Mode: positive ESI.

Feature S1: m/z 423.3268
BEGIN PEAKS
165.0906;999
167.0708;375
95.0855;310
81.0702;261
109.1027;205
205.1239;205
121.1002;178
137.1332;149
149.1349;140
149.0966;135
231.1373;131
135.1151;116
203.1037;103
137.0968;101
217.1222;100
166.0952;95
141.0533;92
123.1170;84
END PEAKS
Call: Composition C29H43O2+; not identified further. Likely class: Prenol lipids. Retention time: 584 s.
Chance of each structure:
  Vatiquinone, CC(C)=CCCC(C)=CCCC(C)=CCCC(C)(O)CCC1=C(C)C(=O)C(C)=C(C)C1=O as [M+H-H2O]+ 30%
  CC(C)=CCCC(C)=CC=CC(C)=CCCC1(C)CCc2c(C)c(O)c(C)c(C)c2O1 as [M+H]+ 10%
  not listed 60%
Fragment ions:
  m/z 81.0702 C6H9+
  m/z 95.0855 C7H11+
  m/z 123.1170 C9H15+
  m/z 137.0968 C9H13O+
  m/z 137.1332 C10H17+
  m/z 149.0966 C10H13O+
  m/z 165.0906 C10H13O2+
  m/z 217.1222 C14H17O2+
  m/z 231.1373 C15H19O2+ loss of C14H24

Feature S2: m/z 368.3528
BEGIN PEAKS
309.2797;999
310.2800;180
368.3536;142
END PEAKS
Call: Composition C23H46NO2+; not identified further. Retention time: 475 s.
Fragment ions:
  m/z 309.2797 C20H37O2+ loss of C3H9N
  m/z 368.3536 C23H46NO2+ (precursor)

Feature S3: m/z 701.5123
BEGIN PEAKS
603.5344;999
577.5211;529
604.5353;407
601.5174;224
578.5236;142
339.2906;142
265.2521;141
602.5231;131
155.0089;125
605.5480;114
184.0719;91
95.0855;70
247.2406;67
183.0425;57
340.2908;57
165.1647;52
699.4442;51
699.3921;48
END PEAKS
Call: C39H74O8P+; most likely C39H73O8P as [M+H]+. No structure assigned. Likely class: Glycerophospholipids. Retention time: 521 s.
Fragment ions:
  m/z 95.0855 C7H11+
  m/z 165.1647 C12H21+
  m/z 183.0425 C5H12O5P+
  m/z 265.2521 C18H33O+
  m/z 339.2906 C21H39O3+
  m/z 577.5211 C37H69O4+ loss of C2H5O4P
  m/z 601.5174 C39H69O4+ loss of H5O4P
  m/z 603.5344 C39H71O4+ loss of H3PO4

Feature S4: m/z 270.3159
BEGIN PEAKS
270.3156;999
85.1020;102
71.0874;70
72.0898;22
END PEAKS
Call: Composition C18H40N+; not identified further. Likely class: Organonitrogen compounds. Retention time: 472 s.
Fragment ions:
  m/z 85.1020 C6H13+ loss of C12H27N
  m/z 270.3156 C18H40N+ (precursor)

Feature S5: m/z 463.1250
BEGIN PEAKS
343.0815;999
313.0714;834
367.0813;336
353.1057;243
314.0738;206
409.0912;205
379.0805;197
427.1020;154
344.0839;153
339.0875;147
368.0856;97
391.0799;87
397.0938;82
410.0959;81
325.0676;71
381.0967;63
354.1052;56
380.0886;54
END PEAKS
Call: Composition C22H23O11+; not identified further. Likely class: Flavonoids. Retention time: 233 s.
Fragment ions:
  m/z 313.0714 C17H13O6+ loss of C5H10O5
  m/z 339.0875 C19H15O6+ loss of C3H8O5
  m/z 343.0815 C18H15O7+ loss of C4H8O4
  m/z 367.0813 C20H15O7+ loss of C2H8O4
  m/z 379.0805 C21H15O7+ loss of CH8O4
  m/z 381.0967 C21H17O7+ loss of CH6O4
  m/z 391.0799 C22H15O7+ loss of H8O4
  m/z 397.0938 C21H17O8+ loss of CH6O3
  m/z 409.0912 C22H17O8+ loss of 3 H2O
  m/z 427.1020 C22H19O9+ loss of 2 H2O

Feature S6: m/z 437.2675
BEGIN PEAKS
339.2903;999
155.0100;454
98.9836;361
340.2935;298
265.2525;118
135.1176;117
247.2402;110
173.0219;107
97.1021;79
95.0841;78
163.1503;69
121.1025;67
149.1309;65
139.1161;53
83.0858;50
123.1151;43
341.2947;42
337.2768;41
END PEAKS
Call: C21H42O7P+; most likely C21H41O7P as [M+H]+. No structure assigned. Likely class: Glycerophospholipids. Retention time: 459 s.
Fragment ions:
  m/z 83.0858 C6H11+
  m/z 97.1021 C7H13+
  m/z 98.9836 H4O4P+
  m/z 135.1176 C10H15+
  m/z 155.0100 C3H8O5P+
  m/z 173.0219 C3H10O6P+
  m/z 265.2525 C18H33O+ loss of C3H9O6P
  m/z 339.2903 C21H39O3+ loss of H3PO4

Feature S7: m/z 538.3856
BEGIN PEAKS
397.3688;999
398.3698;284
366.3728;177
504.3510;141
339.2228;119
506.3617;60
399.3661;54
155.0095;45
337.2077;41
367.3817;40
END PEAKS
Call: lysophosphatidylethanolamine; LPE 22:0; C27H56NO7P; [M+H]+. Branching and the place of the chain on the backbone are not determined. Retention time: 535 s.
Fragment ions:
  m/z 366.3728 C24H48NO+ loss of C3H9O6P
  m/z 397.3688 C25H49O3+ loss of C2H8NO4P
  m/z 506.3617 C26H53NO6P+ loss of CH4O

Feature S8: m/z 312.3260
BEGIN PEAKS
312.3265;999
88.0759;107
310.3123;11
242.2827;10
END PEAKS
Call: C20H42NO+; most likely C20H41NO as [M+H]+. No structure assigned. Retention time: 565 s.
Chance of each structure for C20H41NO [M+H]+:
  N-hexadecylbutanamide, CCCCCCCCCCCCCCCCNC(=O)CCC 15%
  N-hexadecyl-2-methylpropanamide, CCCCCCCCCCCCCCCCNC(=O)C(C)C 6%
  4-hexadecylmorpholine, CCCCCCCCCCCCCCCCN1CCOCC1 4%
  not listed 75%
Fragment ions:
  m/z 88.0759 C4H10NO+
  m/z 312.3265 C20H42NO+ (precursor)

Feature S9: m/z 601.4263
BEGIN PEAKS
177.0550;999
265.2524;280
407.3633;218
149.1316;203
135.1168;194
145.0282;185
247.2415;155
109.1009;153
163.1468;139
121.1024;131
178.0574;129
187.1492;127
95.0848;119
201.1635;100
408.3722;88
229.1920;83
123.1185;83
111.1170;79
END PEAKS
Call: Composition C40H57O4+; not identified further. Retention time: 597 s.
Fragment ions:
  m/z 95.0848 C7H11+
  m/z 109.1009 C8H13+
  m/z 111.1170 C8H15+
  m/z 135.1168 C10H15+
  m/z 145.0282 C9H5O2+
  m/z 177.0550 C10H9O3+
  m/z 187.1492 C14H19+
  m/z 201.1635 C15H21+
  m/z 247.2415 C18H31+
  m/z 265.2524 C18H33O+

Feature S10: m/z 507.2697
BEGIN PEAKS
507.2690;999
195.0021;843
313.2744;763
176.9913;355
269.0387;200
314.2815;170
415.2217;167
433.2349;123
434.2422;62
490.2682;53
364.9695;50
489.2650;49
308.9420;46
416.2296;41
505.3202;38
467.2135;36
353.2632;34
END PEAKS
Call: [M+Na]+ of LPG 16:0, C22H45O9P. Retention time: 428 s.
Fragment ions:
  m/z 195.0021 C3H9NaO6P+
  m/z 313.2744 C19H37O3+ loss of C3H8NaO6P
  m/z 415.2217 C19H37NaO6P+ loss of C3H8O3
  m/z 507.2690 C22H45NaO9P+ (precursor)

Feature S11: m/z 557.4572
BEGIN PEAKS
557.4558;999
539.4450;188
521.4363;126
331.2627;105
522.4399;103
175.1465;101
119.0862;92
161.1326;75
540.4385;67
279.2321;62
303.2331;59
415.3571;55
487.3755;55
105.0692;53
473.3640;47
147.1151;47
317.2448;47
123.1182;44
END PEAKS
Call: Composition C36H61O4+; not identified further. Retention time: 427 s.
Fragment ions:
  m/z 105.0692 C8H9+
  m/z 119.0862 C9H11+
  m/z 161.1326 C12H17+
  m/z 279.2321 C18H31O2+
  m/z 303.2331 C20H31O2+
  m/z 331.2627 C22H35O2+
  m/z 415.3571 C28H47O2+ loss of C8H14O2
  m/z 473.3640 C30H49O4+ loss of C6H12
  m/z 521.4363 C36H57O2+ loss of 2 H2O
  m/z 539.4450 C36H59O3+ loss of H2O
  m/z 557.4558 C36H61O4+ (precursor)

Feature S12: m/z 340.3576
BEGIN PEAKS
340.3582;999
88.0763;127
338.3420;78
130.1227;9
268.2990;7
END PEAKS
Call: Composition C22H46NO+; not identified further. Retention time: 603 s.
Chance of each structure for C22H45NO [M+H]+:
  Docosanamide, CCCCCCCCCCCCCCCCCCCCCC(N)=O 23%
  not listed 77%
Fragment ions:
  m/z 88.0763 C4H10NO+
  m/z 130.1227 C7H16NO+
  m/z 268.2990 C18H38N+ loss of C4H8O
  m/z 340.3582 C22H46NO+ (precursor)

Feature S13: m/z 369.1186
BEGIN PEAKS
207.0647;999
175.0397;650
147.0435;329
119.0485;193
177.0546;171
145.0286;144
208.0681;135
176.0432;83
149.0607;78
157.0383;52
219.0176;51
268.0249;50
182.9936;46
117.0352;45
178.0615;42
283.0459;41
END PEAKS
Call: Composition C17H21O9+; not identified further. Retention time: 251 s.
Chance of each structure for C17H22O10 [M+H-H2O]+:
  Sinapoylhexoside, COc1cc(C=CC(=O)OC2OC(CO)C(O)C(O)C2O)cc(OC)c1O 6%
  COc1cc(C=CC(=O)OCC(O)C(O)C(O)C(O)C=O)cc(OC)c1O 4%
  not listed 90%
Fragment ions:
  m/z 119.0485 C8H7O+
  m/z 145.0286 C9H5O2+
  m/z 147.0435 C9H7O2+
  m/z 149.0607 C9H9O2+
  m/z 175.0397 C10H7O3+ loss of C7H14O6
  m/z 177.0546 C10H9O3+ loss of C7H12O6
  m/z 207.0647 C11H11O4+ loss of C6H10O5
  m/z 283.0459 C12H11O8+ loss of C5H10O

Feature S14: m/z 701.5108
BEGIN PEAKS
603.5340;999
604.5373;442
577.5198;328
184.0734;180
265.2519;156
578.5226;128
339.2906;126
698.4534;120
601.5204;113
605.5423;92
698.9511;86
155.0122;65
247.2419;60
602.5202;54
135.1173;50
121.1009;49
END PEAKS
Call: C39H74O8P+; most likely C39H73O8P as [M+H]+. No structure assigned. Likely class: Glycerophospholipids. Retention time: 603 s.
Fragment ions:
  m/z 121.1009 C9H13+
  m/z 135.1173 C10H15+
  m/z 184.0734 C9H12O4+•
  m/z 247.2419 C18H31+
  m/z 265.2519 C18H33O+
  m/z 339.2906 C21H39O3+
  m/z 577.5198 C37H69O4+ loss of C2H5O4P
  m/z 601.5204 C39H69O4+ loss of H5O4P
  m/z 603.5340 C39H71O4+ loss of H3PO4

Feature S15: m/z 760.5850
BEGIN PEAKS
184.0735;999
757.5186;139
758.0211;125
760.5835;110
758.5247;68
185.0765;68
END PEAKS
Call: phosphatidylcholine; PC 34:1; C42H82NO8P; [M+H]+. Retention time: 597 s.
Fragment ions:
  m/z 184.0735 C5H15NO4P+
  m/z 760.5835 C42H83NO8P+ (precursor)

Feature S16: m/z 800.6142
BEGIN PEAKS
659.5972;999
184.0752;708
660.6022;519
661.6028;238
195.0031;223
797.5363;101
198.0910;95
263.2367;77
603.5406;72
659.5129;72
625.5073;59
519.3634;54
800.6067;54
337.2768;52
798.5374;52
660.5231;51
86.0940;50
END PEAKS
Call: Composition C45H87NO8P+; not identified further. Likely class: Glycerophospholipids. Retention time: 543 s.
Fragment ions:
  m/z 184.0752 C12H10NO+
  m/z 198.0910 C13H12NO+
  m/z 263.2367 C18H31O+
  m/z 659.5972 C43H79O4+ loss of C2H8NO4P

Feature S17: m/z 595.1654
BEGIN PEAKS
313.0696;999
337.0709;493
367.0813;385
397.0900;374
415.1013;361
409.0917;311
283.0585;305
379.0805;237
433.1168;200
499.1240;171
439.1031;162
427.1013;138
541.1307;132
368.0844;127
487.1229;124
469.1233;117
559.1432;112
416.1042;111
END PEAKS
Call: Composition C27H31O15+; not identified further. Likely class: Flavonoids. Retention time: 219 s.
Fragment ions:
  m/z 313.0696 C17H13O6+
  m/z 337.0709 C19H13O6+
  m/z 367.0813 C20H15O7+
  m/z 415.1013 C21H19O9+ loss of C6H12O6
  m/z 427.1013 C22H19O9+ loss of C5H12O6
  m/z 487.1229 C24H23O11+ loss of C3H8O4
  m/z 499.1240 C25H23O11+ loss of C2H8O4
  m/z 559.1432 C27H27O13+ loss of 2 H2O

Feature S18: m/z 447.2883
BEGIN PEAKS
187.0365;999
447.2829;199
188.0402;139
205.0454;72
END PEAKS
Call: C28H40NaO3+; most likely C28H40O3 as [M+Na]+. No structure assigned. Retention time: 582 s.
Fragment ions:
  m/z 187.0365 C9H8NaO3+
  m/z 447.2829 C28H40NaO3+ (precursor)

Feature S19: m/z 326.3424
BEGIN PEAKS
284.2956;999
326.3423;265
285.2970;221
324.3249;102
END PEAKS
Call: C21H44NO+; most likely C21H43NO as [M+H]+. No structure assigned. Retention time: 592 s.
Chance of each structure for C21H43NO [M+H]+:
  N-propan-2-yloctadecanamide, CCCCCCCCCCCCCCCCCC(=O)NC(C)C 33%
  16-methyl-N-propan-2-ylheptadecanamide, CC(C)CCCCCCCCCCCCCCC(=O)NC(C)C 3%
  not listed 64%
Fragment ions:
  m/z 284.2956 C18H38NO+ loss of C3H6
  m/z 326.3423 C21H44NO+ (precursor)

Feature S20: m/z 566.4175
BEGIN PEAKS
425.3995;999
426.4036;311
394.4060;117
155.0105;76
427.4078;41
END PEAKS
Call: [M+H]+ of LPE 24:0, C29H60NO7P (rule-based lipid annotation). Retention time: 575 s.
Fragment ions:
  m/z 155.0105 C3H8O5P+
  m/z 394.4060 C26H52NO+ loss of C3H9O6P
  m/z 425.3995 C27H53O3+ loss of C2H8NO4P

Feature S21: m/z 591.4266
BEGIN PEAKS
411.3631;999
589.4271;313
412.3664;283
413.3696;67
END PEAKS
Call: C35H59O7+; most likely C35H58O7 as [M+H]+. No structure assigned. Retention time: 512 s.
Chance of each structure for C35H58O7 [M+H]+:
  CCC(CCC(C)C1CCC2C3C(=O)C=C4CC(OC5OC(CO)C(O)C(O)C5O)CCC4(C)C3CCC12C)C(C)C 47%
  not listed 53%
Fragment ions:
  m/z 411.3631 C29H47O+ loss of C6H12O6

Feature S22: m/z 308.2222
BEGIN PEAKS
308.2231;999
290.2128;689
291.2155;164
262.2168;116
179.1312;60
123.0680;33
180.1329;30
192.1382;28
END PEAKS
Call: C18H30NO3+; most likely C18H29NO3 as [M+H]+. No structure assigned. Retention time: 284 s.
Chance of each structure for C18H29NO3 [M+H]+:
  1-hydroxy-12-(5-hydroxy-6-methylpyridin-2-yl)dodecan-6-one, Cc1nc(CCCCCCC(=O)CCCCCO)ccc1O 6%
  12-(4-hydroxyanilino)dodecanoic acid, O=C(O)CCCCCCCCCCCNc1ccc(O)cc1 4%
  O=C(O)CC1(CN2CC3(CCCCC3)CC2=O)CCCCC1 3%
  not listed 87%
Fragment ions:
  m/z 192.1382 C12H18NO+ loss of C6H12O2
  m/z 262.2168 C17H28NO+ loss of CH2O2
  m/z 290.2128 C18H28NO2+ loss of H2O
  m/z 308.2231 C18H30NO3+ (precursor)

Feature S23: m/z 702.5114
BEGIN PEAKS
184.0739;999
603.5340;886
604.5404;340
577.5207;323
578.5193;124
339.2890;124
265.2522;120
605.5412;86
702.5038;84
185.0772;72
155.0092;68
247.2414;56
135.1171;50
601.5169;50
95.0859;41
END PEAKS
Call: phosphatidylcholine; PC 30:2; C38H72NO8P; [M+H]+. Retention time: 596 s.
Fragment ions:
  m/z 95.0859 C7H11+
  m/z 135.1171 C10H15+
  m/z 184.0739 C5H15NO4P+
  m/z 247.2414 C18H31+
  m/z 265.2522 C18H33O+
  m/z 339.2890 C21H39O3+
  m/z 577.5207 C37H69O4+ loss of CH4NO4P
  m/z 702.5038 C38H73NO8P+ (precursor)

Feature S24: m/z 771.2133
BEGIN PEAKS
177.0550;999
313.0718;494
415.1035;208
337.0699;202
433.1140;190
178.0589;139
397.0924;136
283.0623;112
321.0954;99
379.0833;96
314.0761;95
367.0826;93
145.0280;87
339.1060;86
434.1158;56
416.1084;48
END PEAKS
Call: Composition C37H39O18+; not identified further. Retention time: 241 s.
Fragment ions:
  m/z 145.0280 C9H5O2+
  m/z 177.0550 C10H9O3+
  m/z 313.0718 C17H13O6+
  m/z 337.0699 C19H13O6+
  m/z 367.0826 C20H15O7+
  m/z 397.0924 C21H17O8+
  m/z 415.1035 C21H19O9+
  m/z 433.1140 C21H21O10+

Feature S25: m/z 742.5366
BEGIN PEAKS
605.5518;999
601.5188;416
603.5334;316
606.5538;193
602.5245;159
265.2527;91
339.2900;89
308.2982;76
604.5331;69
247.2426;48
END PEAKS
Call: Level 3: PE 36:3 | C41H76NO8P | [M+H]+. Retention time: 569 s.
Fragment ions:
  m/z 247.2426 C18H31+
  m/z 265.2527 C18H33O+
  m/z 339.2900 C21H39O3+
  m/z 601.5188 C39H69O4+ loss of C2H8NO4P
  m/z 603.5334 C39H71O4+ loss of C2H6NO4P
  m/z 604.5331 C38H70NO4+ loss of C3H7O4P
  m/z 605.5518 C39H73O4+ loss of C2H4NO4P

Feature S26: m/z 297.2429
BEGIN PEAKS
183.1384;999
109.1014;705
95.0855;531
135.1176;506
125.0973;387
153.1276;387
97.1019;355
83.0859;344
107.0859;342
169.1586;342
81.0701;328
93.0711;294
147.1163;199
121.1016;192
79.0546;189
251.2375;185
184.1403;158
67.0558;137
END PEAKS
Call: Composition C18H33O3+; not identified further. Retention time: 457 s.
Fragment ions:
  m/z 79.0546 C6H7+
  m/z 81.0701 C6H9+
  m/z 83.0859 C6H11+
  m/z 95.0855 C7H11+
  m/z 97.1019 C7H13+
  m/z 107.0859 C8H11+ loss of C10H22O3
  m/z 109.1014 C8H13+ loss of C10H20O3
  m/z 121.1016 C9H13+ loss of C9H20O3
  m/z 135.1176 C10H15+ loss of C8H18O3
  m/z 147.1163 C11H15+ loss of C7H18O3
  m/z 153.1276 C10H17O+ loss of C8H16O2
  m/z 169.1586 C11H21O+ loss of C7H12O2
  m/z 183.1384 C11H19O2+ loss of C7H14O
  m/z 251.2375 C17H31O+ loss of CH2O2

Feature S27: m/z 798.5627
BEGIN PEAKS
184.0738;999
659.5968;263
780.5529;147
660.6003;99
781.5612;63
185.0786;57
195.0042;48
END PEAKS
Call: [M+H]+ of PC 36:4;O, C44H80NO9P. Retention time: 556 s.
Fragment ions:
  m/z 184.0738 C5H15NO4P+
  m/z 659.5968 C43H79O4+ loss of CH2NO5P
  m/z 780.5529 C44H79NO8P+ loss of H2O

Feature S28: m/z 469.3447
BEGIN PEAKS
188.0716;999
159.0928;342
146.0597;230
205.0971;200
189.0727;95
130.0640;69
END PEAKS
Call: Composition C29H45N2O3+; not identified further. Retention time: 526 s.
Fragment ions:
  m/z 146.0597 C9H8NO+
  m/z 159.0928 C10H11N2+
  m/z 188.0716 C11H10NO2+
  m/z 205.0971 C11H13N2O2+

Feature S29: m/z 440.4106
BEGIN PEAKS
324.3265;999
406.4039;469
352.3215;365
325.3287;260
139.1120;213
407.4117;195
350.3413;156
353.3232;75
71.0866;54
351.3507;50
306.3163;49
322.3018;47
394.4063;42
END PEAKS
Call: C27H54NO3+; most likely C27H53NO3 as [M+H]+. No structure assigned. Retention time: 601 s.
Fragment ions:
  m/z 139.1120 C9H15O+
  m/z 306.3163 C21H40N+ loss of C6H14O3
  m/z 324.3265 C21H42NO+ loss of C6H12O2
  m/z 350.3413 C23H44NO+ loss of C4H10O2
  m/z 352.3215 C22H42NO2+ loss of C5H12O
  m/z 394.4063 C26H52NO+ loss of CH2O2

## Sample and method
Source given for the study: food metagenome
Acquired on: maXis
Study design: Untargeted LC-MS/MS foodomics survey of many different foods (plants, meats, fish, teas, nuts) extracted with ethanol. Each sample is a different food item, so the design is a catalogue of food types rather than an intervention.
This injection: setting: food; extract: ethanol; material: long grain brown rice; method: C18 RP-UHPLC, positive mode, Bruker maXis Impact; food type: Rice_raw_brown
Project: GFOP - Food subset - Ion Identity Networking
